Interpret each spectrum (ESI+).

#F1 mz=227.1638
**major (> 50 %)** 109.1015 [C8H13+ loss of C5H10O3]	110.1048
**moderate (15–50 %)** 76.0400	123.1171 [C9H15+ loss of C4H8O3]	124.1204	191.1070	85.0654 [C5H9O+ loss of C8H14O2]	121.1014 [C9H13+ loss of C4H10O3]	149.0963 [C10H13O+ loss of C3H10O2]
**minor (≤ 15 %)** 151.1119 [C10H15O+ loss of C3H8O2]	181.1418	209.1176	81.0705 [C6H9+ loss of C7H14O3]	133.1013 [C10H13+ loss of C3H10O3]
Assignment: Ion C13H23O3+, likely [M+H]+ of C13H22O3; structure open. RT 10.4 min.

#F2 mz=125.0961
**major (> 50 %)** 125.0964 [C8H13O+ precursor]	79.0550 [C6H7+ loss of C2H6O]	69.0707 [C5H9+ loss of C3H4O]	55.0552 [C4H7+ loss of C4H6O]	83.0498 [C5H7O+ loss of C3H6]
**moderate (15–50 %)** 97.0653 [C6H9O+ loss of C2H4]	81.0706 [C6H9+ loss of C2H4O]	107.0860 [C8H11+ loss of H2O]	54.0348	97.0290	97.1018 [C7H13+ loss of CO]	69.0343 [C4H5O+ loss of C4H8]	55.0188 [C3H3O+ loss of C5H10]	107.0496
Assignment: The ion is C8H13O+. RT 10.4 min.

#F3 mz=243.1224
**major (> 50 %)** 179.1067 [C11H15O2+ loss of CH2O2 + H2O]	165.0910 [C10H13O2+ loss of C2H6O3]	119.0857 [C9H11+ loss of C3H8O5]
**moderate (15–50 %)** 161.0961 [C11H13O+ loss of CH6O4]	137.0962 [C9H13O+ loss of C3H6O4]	189.0912 [C12H13O2+ loss of 3 H2O]
**minor (≤ 15 %)** 133.1013 [C10H13+ loss of C2H6O5]	207.1017 [C12H15O3+ loss of 2 H2O]	147.0805 [C10H11O+ loss of C2H8O4]	125.0599 [C7H9O2+ loss of C5H10O3]	117.0702 [C9H9+ loss of C3H10O5]	91.0547 [C7H7+ loss of C5H12O5]	225.1122 [C12H17O4+ loss of H2O]	197.1173
Assignment: The ion is C12H19O5+. RT 10.4 min.

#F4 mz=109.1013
**major (> 50 %)** 67.0551 [C5H7+ loss of C3H6]	109.1016 [C8H13+ precursor]	81.0342	81.0706 [C6H9+ loss of C2H4]
**moderate (15–50 %)** 79.0549 [C6H7+ loss of C2H6]	87.0046
**minor (≤ 15 %)** 107.0859	53.0396 [C4H5+ loss of C4H8]	55.0552 [C4H7+ loss of C4H6]	69.0707 [C5H9+ loss of C3H4]	91.0548	72.9379	88.0044	77.9994
Assignment: The ion is C8H13+. RT 10.4 min.

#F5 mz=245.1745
**major (> 50 %)** 163.1483 [C12H19+ loss of CH6O4]	209.1539 [C13H21O2+ loss of 2 H2O]
**moderate (15–50 %)** 191.1433 [C13H19O+ loss of 3 H2O]	121.1014 [C9H13+ loss of C4H12O4]	107.0860 [C8H11+ loss of C5H14O4]	153.0912	227.1642 [C13H23O3+ loss of H2O]
**minor (≤ 15 %)** 181.1112	191.1082	180.1104	179.1070 [C11H15O2+ loss of C2H10O2]	119.0858 [C9H11+ loss of C4H14O4]	86.0971	139.0756
Assignment: Formula only (level 4): C13H24O4, [M+H]+. RT 10.4 min.

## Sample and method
Species: Mus musculus
Instrument: Q-Exactive
Study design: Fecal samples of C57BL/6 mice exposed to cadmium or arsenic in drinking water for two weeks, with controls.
Method: nanoLC Q-Exactive positive DDA
Medium: drinking water
Time: 2 weeks exposure
Material: feces
Strain: C57BL/6
Dataset: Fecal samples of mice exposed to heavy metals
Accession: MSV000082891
